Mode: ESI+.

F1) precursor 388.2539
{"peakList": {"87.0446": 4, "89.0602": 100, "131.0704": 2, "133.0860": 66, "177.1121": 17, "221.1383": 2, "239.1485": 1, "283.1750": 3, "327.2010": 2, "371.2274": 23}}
Octaethylene glycol, OCCOCCOCCOCCOCCOCCOCCOCCO; C16H34O9, [M+NH4]+. No standard was run. Class: Organooxygen compounds. RT 211 s.
Fragment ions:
- 371.2274 C16H35O9+
- 177.1121 C8H17O4+ from *CCOCCOCCOCCO
- 133.0860 C6H13O3+ from *CCOCCOCCO
- 89.0602 C4H9O2+ from *CCOCCO
- 87.0446 C4H7O2+
Chance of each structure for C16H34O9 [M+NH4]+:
- Octaethylene glycol, OCCOCCOCCOCCOCCOCCOCCOCCO: 0.91
- other: 0.09

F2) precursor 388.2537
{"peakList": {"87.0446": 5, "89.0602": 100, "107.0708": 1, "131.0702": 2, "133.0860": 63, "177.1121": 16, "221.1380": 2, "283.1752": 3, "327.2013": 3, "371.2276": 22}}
Octaethylene glycol, OCCOCCOCCOCCOCCOCCOCCOCCO; C16H34O9, [M+NH4]+. No standard was run. Class: Organooxygen compounds. RT 199 s.
Fragment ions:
- 371.2276 C16H35O9+
- 177.1121 C8H17O4+ from *CCOCCOCCOCCO
- 133.0860 C6H13O3+ from *CCOCCOCCO
- 89.0602 C4H9O2+ from *CCOCCO
- 87.0446 C4H7O2+
Chance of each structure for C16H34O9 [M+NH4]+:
- Octaethylene glycol, OCCOCCOCCOCCOCCOCCOCCOCCO: 0.91
- other: 0.09

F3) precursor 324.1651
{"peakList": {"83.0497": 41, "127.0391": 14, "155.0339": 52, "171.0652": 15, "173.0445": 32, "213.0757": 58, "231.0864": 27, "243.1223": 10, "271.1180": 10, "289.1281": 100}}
Likely formula C13H22O8 ([M+NH4]+, ion C13H26NO8+). RT 214 s.
Fragment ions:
- 289.1281 C13H21O7+
- 271.1180 C13H19O6+
- 243.1223 C12H19O5+
- 231.0864 C10H15O6+
- 213.0757 C10H13O5+
- 173.0445 C7H9O5+
- 171.0652 C8H11O4+
- 155.0339 C7H7O4+
- 127.0391 C6H7O3+
- 83.0497 C5H7O+

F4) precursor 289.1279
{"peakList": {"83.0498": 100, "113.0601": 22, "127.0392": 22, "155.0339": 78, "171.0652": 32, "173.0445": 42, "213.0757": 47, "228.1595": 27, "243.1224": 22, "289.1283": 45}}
Likely formula C13H20O7 ([M+H]+, ion C13H21O7+). RT 209 s.
Fragment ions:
- 289.1283 C13H21O7+ precursor
- 243.1224 C12H19O5+
- 213.0757 C10H13O5+
- 173.0445 C7H9O5+
- 171.0652 C8H11O4+
- 155.0339 C7H7O4+
- 127.0392 C6H7O3+
- 113.0601 C6H9O2+
- 83.0498 C5H7O+
Chance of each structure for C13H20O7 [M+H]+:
- CC1(C)OCC(C2OC(=O)C3(CO)OC(C)(C)OC23)O1: 0.20
- CC1(C)OC2OC(COC=O)C3OC(C)(C)OC3C2O1: 0.08
- CC1(C)OCC(C2OC(=O)C(O)C3OC(C)(C)OC23)O1: 0.07
- other: 0.65

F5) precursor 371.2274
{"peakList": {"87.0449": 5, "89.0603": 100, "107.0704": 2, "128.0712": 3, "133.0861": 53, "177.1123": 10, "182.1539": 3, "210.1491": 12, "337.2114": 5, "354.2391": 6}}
Octaethylene glycol, OCCOCCOCCOCCOCCOCCOCCOCCO; C16H34O9, [M+H]+. No standard was run. Class: Organooxygen compounds. RT 204 s.
Fragment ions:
- 177.1123 C8H17O4+ from *CCOCCOCCOCCO
- 133.0861 C6H13O3+ from *CCOCCOCCO
- 89.0603 C4H9O2+ from *CCOCCO
- 87.0449 C4H7O2+
Chance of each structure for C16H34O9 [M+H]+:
- Octaethylene glycol, OCCOCCOCCOCCOCCOCCOCCOCCO: 0.90
- other: 0.10

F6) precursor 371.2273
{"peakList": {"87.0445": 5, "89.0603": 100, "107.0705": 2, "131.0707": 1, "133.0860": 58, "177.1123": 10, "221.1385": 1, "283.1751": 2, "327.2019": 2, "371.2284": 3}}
Composition C16H35O9+; not identified further. Class: Organooxygen compounds. RT 217 s.
Fragment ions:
- 371.2284 C16H35O9+ precursor
- 177.1123 C8H17O4+
- 133.0860 C6H13O3+
- 89.0603 C4H9O2+
- 87.0445 C4H7O2+

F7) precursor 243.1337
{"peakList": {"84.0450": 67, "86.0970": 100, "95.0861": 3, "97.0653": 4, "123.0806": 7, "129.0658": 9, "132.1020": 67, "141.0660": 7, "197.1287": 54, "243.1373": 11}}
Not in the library, but it fragments like Pyroglutamylvaline (CC(C)C(NC(=O)C1CCC(=O)N1)C(=O)O) offset by +14.0157 = +CH2. So [M+H]+ of C11H18N2O4. The link is tentative. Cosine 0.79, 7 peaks. RT 216 s.
Fragment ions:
- 243.1373 C11H19N2O4+ precursor
- 197.1287 C10H17N2O2+
- 132.1020 C6H14NO2+
- 129.0658 C5H9N2O2+
- 86.0970 C5H12N+
- 84.0450 C4H6NO+

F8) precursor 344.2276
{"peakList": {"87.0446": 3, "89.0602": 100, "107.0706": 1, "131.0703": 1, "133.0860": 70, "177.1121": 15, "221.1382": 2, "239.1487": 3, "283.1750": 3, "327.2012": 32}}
heptaethylene glycol, OCCOCCOCCOCCOCCOCCOCCO; C14H30O8, [M+NH4]+. No standard was run. Class: Organooxygen compounds. RT 195 s.
Fragment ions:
- 327.2012 C14H31O8+
- 177.1121 C8H17O4+ from *CCOCCOCCOCCO
- 133.0860 C6H13O3+ from *CCOCCOCCO
- 89.0602 C4H9O2+ from *CCOCCO
Chance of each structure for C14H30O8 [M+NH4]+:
- heptaethylene glycol, OCCOCCOCCOCCOCCOCCOCCO: 0.96
- other: 0.04

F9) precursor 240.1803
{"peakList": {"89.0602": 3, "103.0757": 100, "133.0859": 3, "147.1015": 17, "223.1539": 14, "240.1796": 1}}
Tetraglyme, COCCOCCOCCOCCOC; C10H22O5, [M+NH4]+. No standard was run. Class: Organooxygen compounds. RT 218 s.
Fragment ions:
- 240.1796 C10H26NO5+ precursor
- 223.1539 C10H23O5+
- 147.1015 C7H15O3+ from *CCOCCOCCOC
- 103.0757 C5H11O2+ from *CCOCCOC
Chance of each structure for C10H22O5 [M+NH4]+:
- Tetraglyme, COCCOCCOCCOCCOC: 0.97
- other: 0.03

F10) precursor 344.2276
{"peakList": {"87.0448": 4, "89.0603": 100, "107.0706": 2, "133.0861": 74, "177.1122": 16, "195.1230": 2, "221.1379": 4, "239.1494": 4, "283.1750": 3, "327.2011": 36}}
heptaethylene glycol, OCCOCCOCCOCCOCCOCCOCCO; C14H30O8, [M+NH4]+. No standard was run. Class: Organooxygen compounds. RT 201 s.
Fragment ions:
- 327.2011 C14H31O8+
- 239.1494 C10H23O6+ from *OCCOCCOCCOCCOCCO
- 177.1122 C8H17O4+ from *CCOCCOCCOCCO
- 133.0861 C6H13O3+ from *CCOCCOCCO
- 89.0603 C4H9O2+ from *CCOCCO
Chance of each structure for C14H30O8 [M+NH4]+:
- heptaethylene glycol, OCCOCCOCCOCCOCCOCCOCCO: 0.96
- other: 0.04

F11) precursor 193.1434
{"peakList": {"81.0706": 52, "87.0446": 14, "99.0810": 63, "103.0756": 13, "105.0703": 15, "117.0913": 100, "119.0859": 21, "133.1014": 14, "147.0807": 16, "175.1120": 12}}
Likely formula C9H20O4 ([M+H]+, ion C9H21O4+). RT 194 s.
Fragment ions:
- 117.0913 C6H13O2+
- 105.0703 C8H9+
- 103.0756 C5H11O2+
- 99.0810 C6H11O+
- 87.0446 C4H7O2+
- 81.0706 C6H9+
Chance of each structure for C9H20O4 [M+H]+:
- 2-ethyl-2-(2-hydroxypropoxymethyl)propane-1,3-diol, CCC(CO)(CO)COCC(C)O: 0.14
- 2-ethyl-2-(3-hydroxypropoxymethyl)propane-1,3-diol, CCC(CO)(CO)COCCCO: 0.13
- other: 0.73

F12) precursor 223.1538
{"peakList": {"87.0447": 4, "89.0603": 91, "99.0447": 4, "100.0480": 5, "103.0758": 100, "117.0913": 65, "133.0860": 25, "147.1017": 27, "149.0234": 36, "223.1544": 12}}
Likely formula C10H22O5 ([M+H]+, ion C10H23O5+). Class: Organooxygen compounds. RT 206 s.
Fragment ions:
- 223.1544 C10H23O5+ precursor
- 147.1017 C7H15O3+
- 133.0860 C6H13O3+
- 117.0913 C6H13O2+
- 103.0758 C5H11O2+
- 99.0447 C5H7O2+
- 89.0603 C4H9O2+
- 87.0447 C4H7O2+
Chance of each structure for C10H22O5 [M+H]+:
- Tetraglyme, COCCOCCOCCOCCOC: 0.06
- 3,6,9,12-Tetraoxatetradecan-1-ol, CCOCCOCCOCCOCCO: 0.04
- other: 0.90

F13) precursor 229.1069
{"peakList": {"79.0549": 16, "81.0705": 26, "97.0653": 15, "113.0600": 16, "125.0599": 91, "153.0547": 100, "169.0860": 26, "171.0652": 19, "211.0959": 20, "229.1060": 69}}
Unassigned. RT 202 s.

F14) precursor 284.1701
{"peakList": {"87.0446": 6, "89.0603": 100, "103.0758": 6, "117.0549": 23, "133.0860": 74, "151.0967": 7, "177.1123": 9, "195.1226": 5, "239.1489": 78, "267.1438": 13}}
Likely formula C11H22O7 ([M+NH4]+, ion C11H26NO7+). RT 195 s.
Fragment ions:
- 267.1438 C11H23O7+
- 239.1489 C10H23O6+
- 195.1226 C8H19O5+
- 177.1123 C8H17O4+
- 151.0967 C6H15O4+
- 133.0860 C6H13O3+
- 117.0549 C5H9O3+
- 103.0758 C5H11O2+
- 89.0603 C4H9O2+
- 87.0446 C4H7O2+
Chance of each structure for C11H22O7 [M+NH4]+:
- O=COCCOCCOCCOCCOCCO (in silico): 0.18
- other: 0.82

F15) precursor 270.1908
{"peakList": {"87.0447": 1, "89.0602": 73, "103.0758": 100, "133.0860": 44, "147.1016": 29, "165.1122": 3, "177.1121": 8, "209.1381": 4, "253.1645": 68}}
2,5,8,11,14-Pentaoxahexadecan-16-ol, COCCOCCOCCOCCOCCO; C11H24O6, [M+NH4]+. No standard was run. Class: Organooxygen compounds. RT 197 s.
Fragment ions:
- 253.1645 C11H25O6+
- 177.1121 C8H17O4+
- 147.1016 C7H15O3+ from *CCOCCOCCOC
- 133.0860 C6H13O3+
- 103.0758 C5H11O2+ from *CCOCCOC
- 89.0602 C4H9O2+
Chance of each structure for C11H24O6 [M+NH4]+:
- 2,5,8,11,14-Pentaoxahexadecan-16-ol, COCCOCCOCCOCCOCCO: 0.95
- other: 0.05

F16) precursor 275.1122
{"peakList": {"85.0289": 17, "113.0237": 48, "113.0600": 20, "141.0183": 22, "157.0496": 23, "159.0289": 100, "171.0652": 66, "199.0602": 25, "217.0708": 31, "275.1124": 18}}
Likely formula C12H18O7 ([M+H]+, ion C12H19O7+). RT 198 s.
Fragment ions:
- 275.1124 C12H19O7+ precursor
- 217.0708 C9H13O6+
- 199.0602 C9H11O5+
- 171.0652 C8H11O4+
- 159.0289 C6H7O5+
- 157.0496 C7H9O4+
- 141.0183 C6H5O4+
- 113.0600 C6H9O2+
- 113.0237 C5H5O3+
- 85.0289 C4H5O2+
Chance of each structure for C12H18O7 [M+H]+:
- Diprogulic acid, CC1(C)OCC2OC3(C(=O)O)OC(C)(C)OC3C2O1: 0.17
- CC1(C)OC2OC(C(=O)O)C3OC(C)(C)OC3C2O1: 0.07
- other: 0.76

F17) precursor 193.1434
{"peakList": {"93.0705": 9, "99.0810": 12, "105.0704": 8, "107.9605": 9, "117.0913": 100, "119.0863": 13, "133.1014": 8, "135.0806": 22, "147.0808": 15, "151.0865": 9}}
Likely formula C9H20O4 ([M+H]+, ion C9H21O4+). RT 206 s.
Fragment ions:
- 117.0913 C6H13O2+
- 105.0704 C8H9+
- 99.0810 C6H11O+
- 93.0705 C7H9+

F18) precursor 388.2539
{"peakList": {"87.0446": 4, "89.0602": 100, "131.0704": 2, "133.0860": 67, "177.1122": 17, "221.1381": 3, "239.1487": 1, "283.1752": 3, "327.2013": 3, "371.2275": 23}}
Octaethylene glycol, OCCOCCOCCOCCOCCOCCOCCOCCO; C16H34O9, [M+NH4]+. No standard was run. Class: Organooxygen compounds. RT 217 s.
Fragment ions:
- 371.2275 C16H35O9+
- 177.1122 C8H17O4+ from *CCOCCOCCOCCO
- 133.0860 C6H13O3+ from *CCOCCOCCO
- 89.0602 C4H9O2+ from *CCOCCO
- 87.0446 C4H7O2+
Chance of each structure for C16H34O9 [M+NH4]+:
- Octaethylene glycol, OCCOCCOCCOCCOCCOCCOCCOCCO: 0.91
- other: 0.09

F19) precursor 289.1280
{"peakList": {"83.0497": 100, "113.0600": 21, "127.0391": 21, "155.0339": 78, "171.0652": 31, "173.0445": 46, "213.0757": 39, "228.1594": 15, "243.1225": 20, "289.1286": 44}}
Composition C13H21O7+; not identified further. RT 214 s.
Fragment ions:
- 289.1286 C13H21O7+ precursor
- 243.1225 C12H19O5+
- 213.0757 C10H13O5+
- 173.0445 C7H9O5+
- 171.0652 C8H11O4+
- 155.0339 C7H7O4+
- 127.0391 C6H7O3+
- 113.0600 C6H9O2+
- 83.0497 C5H7O+

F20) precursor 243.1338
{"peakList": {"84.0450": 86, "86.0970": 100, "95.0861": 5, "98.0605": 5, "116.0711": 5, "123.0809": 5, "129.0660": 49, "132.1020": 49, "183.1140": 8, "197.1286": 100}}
Level 3: related to the [M+H]+ ion of Pyroglutamylvaline, CC(C)C(NC(=O)C1CCC(=O)N1)C(=O)O, with +CH2 (+14.0157 Da). Likely C11H18N2O4, observed as [M+H]+. The formula is firmer than the structure. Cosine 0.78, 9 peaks. RT 210 s.
Fragment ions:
- 197.1286 C10H17N2O2+
- 183.1140 C9H15N2O2+
- 132.1020 C6H14NO2+
- 129.0660 C5H9N2O2+
- 116.0711 C5H10NO2+
- 98.0605 C5H8NO+
- 86.0970 C5H12N+
- 84.0450 C4H6NO+

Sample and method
MS platform: Q Exactive
Run type: blank
Method: C18 reverse phase, Q Exactive
Study: DOM samples from Aruba 2019
Tags: dissolved organic matter
